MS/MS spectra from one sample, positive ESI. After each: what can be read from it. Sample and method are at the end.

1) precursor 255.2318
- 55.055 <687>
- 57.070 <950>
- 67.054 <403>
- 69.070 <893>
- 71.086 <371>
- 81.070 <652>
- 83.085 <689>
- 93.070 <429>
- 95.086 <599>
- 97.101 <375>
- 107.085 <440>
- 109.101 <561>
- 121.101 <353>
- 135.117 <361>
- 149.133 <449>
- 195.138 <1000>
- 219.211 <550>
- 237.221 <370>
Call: The ion is best explained as C16H31O2+. RT = 1.9 min

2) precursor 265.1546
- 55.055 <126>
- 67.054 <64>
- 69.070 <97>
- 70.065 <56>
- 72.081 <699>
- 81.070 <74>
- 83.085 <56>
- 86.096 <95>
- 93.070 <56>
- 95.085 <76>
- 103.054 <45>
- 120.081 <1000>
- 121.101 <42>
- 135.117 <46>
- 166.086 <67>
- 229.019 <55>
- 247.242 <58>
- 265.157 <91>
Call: C14H20N2O3, [M+H]+: Valylphenylalanine or an isomer (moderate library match). CC(C)C(N)C(=O)NC(Cc1ccccc1)C(=O)O. Class: Carboxylic acids and derivatives. RT = 1.9 min

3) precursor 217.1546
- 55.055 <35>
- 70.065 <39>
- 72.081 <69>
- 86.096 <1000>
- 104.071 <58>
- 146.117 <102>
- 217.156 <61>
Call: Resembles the [M+H]+ spectrum of H-Leu-Ile-OH (CCC(C)C(NC(=O)C(N)CC(C)C)C(=O)O, m/z 245.1860); the precursor differs by -C2H4. Likely C10H20N2O3, observed as [M+H]+. The scaffold is a hypothesis. RT = 2.0 min

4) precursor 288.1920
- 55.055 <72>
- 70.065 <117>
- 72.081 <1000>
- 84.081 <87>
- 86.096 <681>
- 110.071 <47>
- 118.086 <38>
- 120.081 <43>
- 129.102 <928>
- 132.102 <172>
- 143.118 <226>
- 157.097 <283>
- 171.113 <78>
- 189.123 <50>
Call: Ion C13H26N3O4+, likely [M+H]+ of C13H25N3O4; structure open. Class: Polypeptides. Confidence 0.98. RT = 2.2 min.
Possible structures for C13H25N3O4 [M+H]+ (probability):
- Val-Gly-Ile, CCC(C)C(NC(=O)CNC(=O)C(N)C(C)C)C(=O)O 0.36
- Val-Gly-Leu, CC(C)CC(NC(=O)CNC(=O)C(N)C(C)C)C(=O)O 0.09
- something else 0.55

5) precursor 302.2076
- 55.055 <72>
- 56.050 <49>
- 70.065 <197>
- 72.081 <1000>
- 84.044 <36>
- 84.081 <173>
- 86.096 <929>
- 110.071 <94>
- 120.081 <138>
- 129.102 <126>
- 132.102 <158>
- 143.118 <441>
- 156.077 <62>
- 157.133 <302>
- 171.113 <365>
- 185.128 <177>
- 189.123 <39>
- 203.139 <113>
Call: Ion C14H28N3O4+, likely [M+H]+ of C14H27N3O4; structure open. Confidence 0.96. RT = 2.2 min.
Possible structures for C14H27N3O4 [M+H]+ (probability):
- Ala-Val-Ile, CCC(C)C(NC(=O)C(NC(=O)C(C)N)C(C)C)C(=O)O 0.17
- Ala-Val-Leu, CC(C)CC(NC(=O)C(NC(=O)C(C)N)C(C)C)C(=O)O 0.12
- something else 0.71

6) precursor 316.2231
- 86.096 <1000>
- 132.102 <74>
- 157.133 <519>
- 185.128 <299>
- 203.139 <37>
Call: Ion C15H30N3O4+, likely [M+H]+ of C15H29N3O4; structure open. Confidence 0.99. RT = 2.3 min.
Possible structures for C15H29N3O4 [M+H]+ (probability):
- Ala-Ile-Ile, CCC(C)C(NC(=O)C(NC(=O)C(C)N)C(C)CC)C(=O)O 0.08
- Ala-Ile-Leu, CCC(C)C(NC(=O)C(C)N)C(=O)NC(CC(C)C)C(=O)O 0.06
- Ala-Leu-Ile, CCC(C)C(NC(=O)C(CC(C)C)NC(=O)C(C)N)C(=O)O 0.05
- Ala-Leu-Leu, CC(C)CC(NC(=O)C(CC(C)C)NC(=O)C(C)N)C(=O)O 0.03
- something else 0.78

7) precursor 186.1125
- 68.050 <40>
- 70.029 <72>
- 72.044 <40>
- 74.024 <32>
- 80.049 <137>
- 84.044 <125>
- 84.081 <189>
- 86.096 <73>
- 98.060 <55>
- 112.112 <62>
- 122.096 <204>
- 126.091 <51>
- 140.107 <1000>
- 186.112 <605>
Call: Composition C9H16NO3+; not identified further. Class: Carboxylic acids and derivatives. Confidence 1.00. RT = 2.3 min

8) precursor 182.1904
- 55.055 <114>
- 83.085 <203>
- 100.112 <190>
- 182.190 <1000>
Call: Composition C12H24N+; not identified further. Class: Organonitrogen compounds. Confidence 1.00. RT = 2.3 min

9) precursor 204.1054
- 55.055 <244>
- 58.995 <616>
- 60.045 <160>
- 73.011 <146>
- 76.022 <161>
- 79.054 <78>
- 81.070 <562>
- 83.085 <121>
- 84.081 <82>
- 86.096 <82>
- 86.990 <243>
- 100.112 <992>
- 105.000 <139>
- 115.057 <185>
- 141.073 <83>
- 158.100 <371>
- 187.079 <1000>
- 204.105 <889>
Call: Ion C9H18NO2S+, likely [M+H]+ of C9H17NO2S; structure open. Class: Carboxylic acids and derivatives. Confidence 0.99. RT = 2.3 min.
Possible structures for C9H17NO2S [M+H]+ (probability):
- 2-pentyl-1,3-thiazolidine-4-carboxylic acid, CCCCCC1NC(C(=O)O)CS1 0.27
- 2-pentan-2-yl-1,3-thiazolidine-4-carboxylic acid, CCCC(C)C1NC(C(=O)O)CS1 0.12
- CC(C)CCC1NC(C(=O)O)CS1 (in silico) 0.04
- CCC(C)CC1NC(C(=O)O)CS1 (in silico) 0.03
- something else 0.54

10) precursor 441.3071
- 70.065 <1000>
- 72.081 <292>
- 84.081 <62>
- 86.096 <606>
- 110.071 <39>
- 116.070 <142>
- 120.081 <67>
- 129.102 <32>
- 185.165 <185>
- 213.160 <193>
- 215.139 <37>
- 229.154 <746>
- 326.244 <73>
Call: Ion C22H41N4O5+, likely [M+H]+ of C22H40N4O5; structure open. Class: Polypeptides. Confidence 1.00. RT = 2.3 min

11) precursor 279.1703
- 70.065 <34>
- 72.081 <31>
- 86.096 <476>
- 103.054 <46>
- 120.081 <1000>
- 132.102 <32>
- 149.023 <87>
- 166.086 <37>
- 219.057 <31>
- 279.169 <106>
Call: Putatively H-Leu-Phe-OH (C15H22N2O3, [M+H]+): CC(C)CC(N)C(=O)NC(Cc1ccccc1)C(=O)O Ambiguous: H-Phe-Leu-OH (CC(C)CC(NC(=O)C(N)Cc1ccccc1)C(=O)O) fits too. Compound class: Organic acids and derivatives > Carboxylic acids and derivatives. RT = 2.3 min

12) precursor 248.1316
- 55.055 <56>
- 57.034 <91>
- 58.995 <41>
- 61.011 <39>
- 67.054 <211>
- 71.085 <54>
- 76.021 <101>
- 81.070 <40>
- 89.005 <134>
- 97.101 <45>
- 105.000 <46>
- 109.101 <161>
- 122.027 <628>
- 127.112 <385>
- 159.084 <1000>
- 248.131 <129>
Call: Ion C11H22NO3S+, likely [M+H]+ of C11H21NO3S; structure open. Confidence 0.99. RT = 2.3 min.
Possible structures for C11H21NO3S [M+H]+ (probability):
- CCCCCC(=O)CCSCC(N)C(=O)O (in silico) 0.16
- something else 0.84

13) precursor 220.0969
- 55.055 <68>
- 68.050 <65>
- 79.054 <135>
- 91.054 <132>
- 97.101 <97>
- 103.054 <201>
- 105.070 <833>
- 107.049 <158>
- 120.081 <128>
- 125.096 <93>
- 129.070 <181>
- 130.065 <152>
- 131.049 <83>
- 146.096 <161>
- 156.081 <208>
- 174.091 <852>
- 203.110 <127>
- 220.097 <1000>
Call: Composition C12H14NO3+; not identified further. Class: Carboxylic acids and derivatives. Confidence 0.99. RT = 2.4 min

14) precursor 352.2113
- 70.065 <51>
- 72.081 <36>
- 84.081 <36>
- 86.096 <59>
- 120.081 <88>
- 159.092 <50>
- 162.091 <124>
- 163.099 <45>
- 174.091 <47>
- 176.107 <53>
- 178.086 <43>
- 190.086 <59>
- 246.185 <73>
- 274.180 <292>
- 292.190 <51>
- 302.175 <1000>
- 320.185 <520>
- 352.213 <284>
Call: Ion C19H30NO5+, likely [M+H]+ of C19H29NO5; structure open. Confidence 0.97. RT = 2.4 min

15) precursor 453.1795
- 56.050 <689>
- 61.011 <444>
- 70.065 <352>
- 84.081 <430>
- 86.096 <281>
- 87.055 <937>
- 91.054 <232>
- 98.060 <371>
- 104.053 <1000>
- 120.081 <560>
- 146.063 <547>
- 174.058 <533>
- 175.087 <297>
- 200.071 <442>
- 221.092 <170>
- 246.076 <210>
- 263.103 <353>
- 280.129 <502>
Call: Ion C20H29N4O6S+, likely [M+H]+ of C20H28N4O6S; structure open. Confidence 0.98. RT = 2.4 min.
Possible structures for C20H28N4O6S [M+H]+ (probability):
- CSCCC(NC(C)=O)C(=O)NC(CC(N)=O)C(=O)NC(Cc1ccccc1)C(=O)O (in silico) 0.23
- something else 0.77

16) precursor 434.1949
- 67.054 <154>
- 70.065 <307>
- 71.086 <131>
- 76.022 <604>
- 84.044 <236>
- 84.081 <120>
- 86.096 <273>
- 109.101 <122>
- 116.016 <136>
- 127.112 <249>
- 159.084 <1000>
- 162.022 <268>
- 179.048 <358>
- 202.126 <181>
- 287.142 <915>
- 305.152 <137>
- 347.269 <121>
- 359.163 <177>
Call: Ion C18H32N3O7S+, likely [M+H]+ of C18H31N3O7S; structure open. Class: Carboxylic acids and derivatives. Confidence 0.95. RT = 2.4 min.
Possible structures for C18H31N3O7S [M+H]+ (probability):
- CCCCCC(=O)CCSCC(NC(=O)CCC(N)C(=O)O)C(=O)NCC(=O)O (in silico) 0.21
- something else 0.79

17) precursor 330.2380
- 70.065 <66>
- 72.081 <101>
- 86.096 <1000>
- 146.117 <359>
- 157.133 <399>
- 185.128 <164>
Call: Ion C16H32N3O4+, likely [M+H]+ of C16H31N3O4; structure open. Class: Polypeptides. Confidence 0.98. RT = 2.4 min

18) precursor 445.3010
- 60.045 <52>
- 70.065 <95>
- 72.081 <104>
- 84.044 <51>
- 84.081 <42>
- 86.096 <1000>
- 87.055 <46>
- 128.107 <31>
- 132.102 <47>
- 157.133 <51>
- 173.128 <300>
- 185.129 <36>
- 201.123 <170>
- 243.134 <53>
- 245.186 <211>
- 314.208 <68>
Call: Ion C21H41N4O6+, likely [M+H]+ of C21H40N4O6; structure open. Confidence 0.97. RT = 2.4 min

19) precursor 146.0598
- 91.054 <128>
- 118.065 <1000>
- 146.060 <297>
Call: Composition C9H8NO+; not identified further. Confidence 1.00. RT = 2.4 min

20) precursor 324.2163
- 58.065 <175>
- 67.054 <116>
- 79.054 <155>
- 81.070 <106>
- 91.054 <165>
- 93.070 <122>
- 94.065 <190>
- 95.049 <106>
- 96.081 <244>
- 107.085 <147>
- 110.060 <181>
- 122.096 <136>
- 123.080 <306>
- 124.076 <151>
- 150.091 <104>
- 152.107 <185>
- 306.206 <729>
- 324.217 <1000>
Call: Ion C18H30NO4+, likely [M+H]+ of C18H29NO4; structure open. Confidence 0.82. RT = 2.4 min

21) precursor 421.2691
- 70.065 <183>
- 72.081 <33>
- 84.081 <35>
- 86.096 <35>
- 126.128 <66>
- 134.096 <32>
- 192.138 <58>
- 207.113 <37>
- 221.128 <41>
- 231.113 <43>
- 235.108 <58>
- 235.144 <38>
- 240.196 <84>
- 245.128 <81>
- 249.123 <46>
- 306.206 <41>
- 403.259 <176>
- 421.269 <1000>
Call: Composition C23H37N2O5+; not identified further. Confidence 0.95. RT = 2.4 min

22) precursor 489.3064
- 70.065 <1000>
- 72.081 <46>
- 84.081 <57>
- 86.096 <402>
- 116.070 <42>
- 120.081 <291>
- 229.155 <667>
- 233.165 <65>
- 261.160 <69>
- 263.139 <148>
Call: Composition C26H41N4O5+; not identified further. Class: Polypeptides. Confidence 0.91. RT = 2.4 min

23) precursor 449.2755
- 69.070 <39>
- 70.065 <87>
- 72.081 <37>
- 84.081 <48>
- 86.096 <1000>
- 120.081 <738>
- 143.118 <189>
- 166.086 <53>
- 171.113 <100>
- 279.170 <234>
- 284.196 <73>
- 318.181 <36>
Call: Ion C23H37N4O5+, likely [M+H]+ of C23H36N4O5; structure open. Class: Polypeptides. Confidence 0.98. RT = 2.4 min

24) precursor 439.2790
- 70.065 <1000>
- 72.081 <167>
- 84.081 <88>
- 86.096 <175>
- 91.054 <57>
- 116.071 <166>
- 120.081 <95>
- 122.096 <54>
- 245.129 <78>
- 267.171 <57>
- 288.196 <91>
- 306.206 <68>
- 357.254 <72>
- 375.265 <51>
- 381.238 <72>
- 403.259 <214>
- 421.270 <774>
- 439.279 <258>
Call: Tentative composition C23H39N2O6+. Confidence 0.54. RT = 2.4 min

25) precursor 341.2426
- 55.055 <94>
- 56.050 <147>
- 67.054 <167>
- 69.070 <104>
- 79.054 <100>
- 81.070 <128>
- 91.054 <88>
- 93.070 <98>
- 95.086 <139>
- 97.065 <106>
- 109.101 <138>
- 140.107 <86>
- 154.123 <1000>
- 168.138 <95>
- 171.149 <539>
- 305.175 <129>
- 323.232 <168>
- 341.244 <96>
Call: Composition C18H33N2O4+; not identified further. Confidence 0.95. RT = 2.4 min

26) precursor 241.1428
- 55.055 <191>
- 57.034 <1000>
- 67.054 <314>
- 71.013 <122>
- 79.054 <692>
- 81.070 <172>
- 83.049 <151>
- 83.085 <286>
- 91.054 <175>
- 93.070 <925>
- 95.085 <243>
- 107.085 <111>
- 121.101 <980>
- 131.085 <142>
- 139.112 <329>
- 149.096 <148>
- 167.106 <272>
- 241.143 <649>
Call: Composition C13H21O4+; not identified further. Confidence 0.99. RT = 2.4 min

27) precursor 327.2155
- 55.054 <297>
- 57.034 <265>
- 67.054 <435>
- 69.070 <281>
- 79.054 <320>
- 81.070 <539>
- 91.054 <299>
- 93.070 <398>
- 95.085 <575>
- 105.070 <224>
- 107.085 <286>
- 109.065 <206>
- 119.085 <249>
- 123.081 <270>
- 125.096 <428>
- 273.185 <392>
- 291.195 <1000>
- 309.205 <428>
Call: Level 4: C18H31O5+. RT = 2.4 min

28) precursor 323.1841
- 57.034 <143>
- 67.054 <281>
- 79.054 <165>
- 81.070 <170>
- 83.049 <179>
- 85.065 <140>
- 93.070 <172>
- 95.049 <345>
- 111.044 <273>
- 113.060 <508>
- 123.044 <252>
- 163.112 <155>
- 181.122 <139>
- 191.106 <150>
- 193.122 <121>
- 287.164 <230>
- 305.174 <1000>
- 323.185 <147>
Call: Tentative composition C18H27O5+. Confidence 0.80. RT = 2.5 min

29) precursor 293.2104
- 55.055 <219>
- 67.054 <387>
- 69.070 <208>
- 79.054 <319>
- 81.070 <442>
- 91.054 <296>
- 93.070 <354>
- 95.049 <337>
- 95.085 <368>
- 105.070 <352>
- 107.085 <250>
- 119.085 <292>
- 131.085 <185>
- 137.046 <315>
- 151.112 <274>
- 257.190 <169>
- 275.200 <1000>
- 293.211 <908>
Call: Precursor ion composition C18H29O3+; no structure assigned. RT = 2.5 min

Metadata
Sample origin: Mus musculus
Instrument: Q Exactive
Preparation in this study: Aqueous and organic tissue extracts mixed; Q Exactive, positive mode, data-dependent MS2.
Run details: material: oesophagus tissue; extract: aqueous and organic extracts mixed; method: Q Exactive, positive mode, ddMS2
Dataset: Mice GIMap Oesophagus Positive
